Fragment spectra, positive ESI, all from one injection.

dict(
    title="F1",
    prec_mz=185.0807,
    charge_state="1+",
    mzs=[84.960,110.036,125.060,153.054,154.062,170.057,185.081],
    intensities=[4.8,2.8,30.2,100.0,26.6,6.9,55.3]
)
[M+H]+, C9H12O4, COc1cc(O)cc(OC)c1OC, 3,4,5-Trimethoxyphenol [level 2]. Belongs to Phenols. Eluted at 1.9 min.
Peak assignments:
185.081: C9H13O4+ precursor
154.062: C8H10O3+•
153.054: C8H9O3+ loss of CH4O
125.060: C7H9O2+ loss of C2H4O2

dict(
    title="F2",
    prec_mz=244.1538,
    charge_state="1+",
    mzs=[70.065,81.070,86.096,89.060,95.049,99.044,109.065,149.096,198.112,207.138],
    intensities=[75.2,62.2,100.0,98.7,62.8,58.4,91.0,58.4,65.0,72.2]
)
The ion is C12H22NO4+. (p = 1.00). Eluted at 1.9 min.
Peak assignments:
198.112: C10H16NO3+ loss of C2H6O
149.096: C10H13O+ loss of C2H9NO3
109.065: C7H9O+
99.044: C5H7O2+
95.049: C6H7O+
89.060: C4H9O2+
81.070: C6H9+

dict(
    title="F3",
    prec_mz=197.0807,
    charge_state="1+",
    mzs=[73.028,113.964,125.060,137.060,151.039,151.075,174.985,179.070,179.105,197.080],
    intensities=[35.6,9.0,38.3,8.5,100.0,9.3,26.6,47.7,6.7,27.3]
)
The ion is C10H13O4+. Likely class: Organooxygen compounds. (p = 1.00). Eluted at 2.0 min.
Peak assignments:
197.080: C10H13O4+ precursor
179.070: C10H11O3+ loss of H2O
151.075: C9H11O2+ loss of CH2O2
151.039: C8H7O3+ loss of C2H6O
137.060: C8H9O2+ loss of C2H4O2
125.060: C7H9O2+ loss of C3H4O2
73.028: C3H5O2+

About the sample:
MS platform: Q Exactive
Sample: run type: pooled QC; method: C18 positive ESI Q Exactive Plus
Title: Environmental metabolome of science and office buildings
Keywords: built environment
